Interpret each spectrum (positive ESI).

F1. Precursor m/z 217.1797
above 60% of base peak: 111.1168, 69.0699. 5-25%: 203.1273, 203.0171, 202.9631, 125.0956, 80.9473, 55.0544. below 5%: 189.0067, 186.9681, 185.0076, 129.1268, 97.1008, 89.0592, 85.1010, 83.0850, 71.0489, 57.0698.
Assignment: Ion C12H25O3+, likely [M+H]+ of C12H24O3; structure open. RT 13.0 min.
Ranked candidates for C12H24O3 [M+H]+: CC(C)C(=O)OCC(C)(C)C(O)C(C)C (0.20); none of these (0.80)
Annotated peaks: m/z 111.1168 C8H15+; m/z 69.0699 C5H9+; m/z 55.0544 C4H7+

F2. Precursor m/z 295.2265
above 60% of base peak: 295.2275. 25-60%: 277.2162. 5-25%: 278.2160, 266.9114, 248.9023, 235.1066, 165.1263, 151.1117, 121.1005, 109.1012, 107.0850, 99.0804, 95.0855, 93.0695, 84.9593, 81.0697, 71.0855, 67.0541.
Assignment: Ion formula C18H31O3+; adduct and structure open. RT 13.2 min.
Annotated peaks: m/z 295.2275 C18H31O3+ (precursor); m/z 277.2162 C18H29O2+ (loss of H2O); m/z 165.1263 C11H17O+; m/z 151.1117 C10H15O+; m/z 121.1005 C9H13+; m/z 109.1012 C8H13+; m/z 107.0850 C8H11+; m/z 99.0804 C6H11O+; m/z 95.0855 C7H11+; m/z 93.0695 C7H9+; m/z 81.0697 C6H9+; m/z 71.0855 C5H11+; m/z 67.0541 C5H7+

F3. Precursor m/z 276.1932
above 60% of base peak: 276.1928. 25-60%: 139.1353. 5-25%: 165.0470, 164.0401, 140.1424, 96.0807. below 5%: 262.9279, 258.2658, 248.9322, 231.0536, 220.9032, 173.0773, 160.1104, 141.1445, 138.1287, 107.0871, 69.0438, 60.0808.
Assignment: Ion formula C15H27NNaO2+; adduct and structure open. This ion alone may not settle the call. RT 12.7 min.
Annotated peaks: m/z 276.1928 C15H27NNaO2+ (precursor); m/z 160.1104 C9H15NNa+; m/z 140.1424 C9H18N+; m/z 96.0807 C6H10N+

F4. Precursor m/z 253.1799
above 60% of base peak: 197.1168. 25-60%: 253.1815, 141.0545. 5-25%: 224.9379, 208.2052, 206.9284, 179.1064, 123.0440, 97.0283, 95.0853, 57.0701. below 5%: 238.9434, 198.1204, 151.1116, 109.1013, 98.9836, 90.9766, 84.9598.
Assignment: Ion C15H25O3+, likely [M+H]+ of C15H24O3; structure open. RT 13.1 min.
Ranked candidates for C15H24O3 [M+H]+: 5,7-ditert-butyl-8-oxabicyclo[3.2.1]octane-3,6-dione, CC(C)(C)C1C(=O)C2(C(C)(C)C)CC(=O)CC1O2 (0.09); CC(C)(C)CC(=O)C=CC=CC(=O)OC(C)(C)C (in silico) (0.04); none of these (0.87)
Annotated peaks: m/z 253.1815 C15H25O3+ (precursor); m/z 197.1168 C11H17O3+ (loss of C4H8); m/z 179.1064 C11H15O2+ (loss of C4H10O); m/z 141.0545 C7H9O3+; m/z 123.0440 C7H7O2+; m/z 109.1013 C8H13+; m/z 97.0283 C5H5O2+; m/z 95.0853 C7H11+; m/z 57.0701 C4H9+

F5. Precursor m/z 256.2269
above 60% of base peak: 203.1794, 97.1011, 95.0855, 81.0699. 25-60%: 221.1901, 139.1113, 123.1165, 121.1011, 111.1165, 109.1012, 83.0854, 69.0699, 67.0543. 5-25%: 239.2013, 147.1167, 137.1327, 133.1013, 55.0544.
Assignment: Ion formula C15H30NO2+; adduct and structure open. RT 13.2 min.
Annotated peaks: m/z 239.2013 C15H27O2+ (loss of NH3); m/z 221.1901 C15H25O+ (loss of H2O + NH3); m/z 203.1794 C15H23+ (loss of 2 H2O + NH3); m/z 139.1113 C9H15O+; m/z 137.1327 C10H17+; m/z 133.1013 C10H13+; m/z 123.1165 C9H15+; m/z 121.1011 C9H13+; m/z 111.1165 C8H15+; m/z 109.1012 C8H13+; m/z 97.1011 C7H13+; m/z 95.0855 C7H11+; m/z 83.0854 C6H11+; m/z 81.0699 C6H9+; m/z 69.0699 C5H9+; m/z 67.0543 C5H7+; m/z 55.0544 C4H7+

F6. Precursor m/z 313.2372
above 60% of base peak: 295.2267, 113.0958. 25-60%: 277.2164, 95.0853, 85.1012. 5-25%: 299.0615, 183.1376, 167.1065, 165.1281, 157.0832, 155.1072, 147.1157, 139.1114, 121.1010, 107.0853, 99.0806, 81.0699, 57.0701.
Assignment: Ion formula C18H33O4+; adduct and structure open. RT 12.6 min.
Ranked candidates for C18H32O4 [M+H]+: 10,12-dioxooctadecanoic acid, CCCCCCC(=O)CC(=O)CCCCCCCCC(=O)O (0.10); none of these (0.90)
Annotated peaks: m/z 295.2267 C18H31O3+ (loss of H2O); m/z 277.2164 C18H29O2+ (loss of 2 H2O); m/z 183.1376 C11H19O2+; m/z 167.1065 C10H15O2+; m/z 165.1281 C11H17O+; m/z 155.1072 C9H15O2+; m/z 147.1157 C11H15+; m/z 139.1114 C9H15O+; m/z 121.1010 C9H13+; m/z 113.0958 C7H13O+; m/z 107.0853 C8H11+; m/z 99.0806 C6H11O+; m/z 95.0853 C7H11+; m/z 85.1012 C6H13+; m/z 81.0699 C6H9+; m/z 57.0701 C4H9+

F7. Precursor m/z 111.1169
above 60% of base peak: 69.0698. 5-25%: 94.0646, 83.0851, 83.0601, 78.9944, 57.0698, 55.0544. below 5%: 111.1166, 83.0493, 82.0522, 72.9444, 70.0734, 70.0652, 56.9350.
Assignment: Ion formula C8H15+; adduct and structure open. RT 12.9 min.
Annotated peaks: m/z 111.1166 C8H15+ (precursor); m/z 83.0851 C6H11+ (loss of C2H4); m/z 69.0698 C5H9+ (loss of C3H6); m/z 57.0698 C4H9+ (loss of C4H6); m/z 55.0544 C4H7+ (loss of C4H8)

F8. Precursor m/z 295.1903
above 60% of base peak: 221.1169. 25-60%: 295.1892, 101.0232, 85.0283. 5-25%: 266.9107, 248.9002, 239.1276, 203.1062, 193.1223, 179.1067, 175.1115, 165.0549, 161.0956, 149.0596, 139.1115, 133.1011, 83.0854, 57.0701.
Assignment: Ion C17H27O4+, likely [M+H]+ of C17H26O4; structure open. RT 12.7 min.
Annotated peaks: m/z 295.1892 C17H27O4+ (precursor); m/z 239.1276 C13H19O4+ (loss of C4H8); m/z 221.1169 C13H17O3+ (loss of C4H10O); m/z 193.1223 C12H17O2+; m/z 179.1067 C11H15O2+; m/z 175.1115 C12H15O+; m/z 165.0549 C9H9O3+; m/z 161.0956 C11H13O+; m/z 149.0596 C9H9O2+; m/z 139.1115 C9H15O+; m/z 133.1011 C10H13+; m/z 101.0232 C4H5O3+; m/z 85.0283 C4H5O2+; m/z 83.0854 C6H11+; m/z 57.0701 C4H9+

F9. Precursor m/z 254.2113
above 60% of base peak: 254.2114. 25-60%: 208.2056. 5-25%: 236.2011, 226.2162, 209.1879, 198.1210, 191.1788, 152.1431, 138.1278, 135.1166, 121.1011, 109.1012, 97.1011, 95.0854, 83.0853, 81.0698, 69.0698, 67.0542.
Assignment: Ion formula C15H28NO2+; adduct and structure open. RT 13.1 min.
Annotated peaks: m/z 254.2114 C15H28NO2+ (precursor); m/z 236.2011 C15H26NO+ (loss of H2O); m/z 226.2162 C14H28NO+ (loss of CO); m/z 208.2056 C14H26N+ (loss of CH2O2); m/z 191.1788 C14H23+ (loss of CH5NO2); m/z 152.1431 C10H18N+; m/z 138.1278 C9H16N+; m/z 135.1166 C10H15+; m/z 121.1011 C9H13+; m/z 109.1012 C8H13+; m/z 97.1011 C7H13+; m/z 95.0854 C7H11+; m/z 83.0853 C6H11+; m/z 81.0698 C6H9+; m/z 69.0698 C5H9+; m/z 67.0542 C5H7+

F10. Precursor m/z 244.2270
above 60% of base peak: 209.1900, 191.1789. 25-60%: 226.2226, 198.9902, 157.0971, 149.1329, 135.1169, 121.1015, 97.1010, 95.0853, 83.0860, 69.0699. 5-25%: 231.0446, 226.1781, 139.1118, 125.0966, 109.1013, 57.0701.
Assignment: Ion formula C14H30NO2+; adduct and structure open. RT 12.7 min.
Annotated peaks: m/z 209.1900 C14H25O+ (loss of H2O + NH3); m/z 191.1789 C14H23+ (loss of 2 H2O + NH3); m/z 149.1329 C11H17+ (loss of C3H13NO2); m/z 125.0966 C8H13O+; m/z 121.1015 C9H13+; m/z 109.1013 C8H13+; m/z 97.1010 C7H13+; m/z 95.0853 C7H11+; m/z 83.0860 C6H11+; m/z 69.0699 C5H9+; m/z 57.0701 C4H9+

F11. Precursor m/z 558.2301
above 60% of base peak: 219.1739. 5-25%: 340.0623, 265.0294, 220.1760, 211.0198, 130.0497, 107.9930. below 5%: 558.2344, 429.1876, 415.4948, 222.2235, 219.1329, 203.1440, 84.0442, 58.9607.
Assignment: Ion C25H40N3O7S2+, likely [M+H]+ of C25H39N3O7S2; structure open. RT 12.7 min.
Ranked candidates for C25H39N3O7S2 [M+H]+: CC(C)(C)c1cc(CSSCC(NC(=O)CCC(N)C(=O)O)C(=O)NCC(=O)O)cc(C(C)(C)C)c1O (in silico) (0.20); none of these (0.80)
Annotated peaks: m/z 558.2344 C25H40N3O7S2+ (precursor); m/z 340.0623 C10H18N3O6S2+; m/z 219.1739 C15H23O+; m/z 211.0198 C5H11N2O3S2+; m/z 130.0497 C5H8NO3+

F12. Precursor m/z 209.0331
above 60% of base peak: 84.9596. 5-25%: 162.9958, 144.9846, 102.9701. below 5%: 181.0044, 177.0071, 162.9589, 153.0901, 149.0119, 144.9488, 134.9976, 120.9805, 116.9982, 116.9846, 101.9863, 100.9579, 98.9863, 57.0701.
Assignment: No annotation. RT 12.7 min.

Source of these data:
Species: Mus musculus
Instrument: Q Exactive HF
Sample metadata: material: pancreatic islets
Title: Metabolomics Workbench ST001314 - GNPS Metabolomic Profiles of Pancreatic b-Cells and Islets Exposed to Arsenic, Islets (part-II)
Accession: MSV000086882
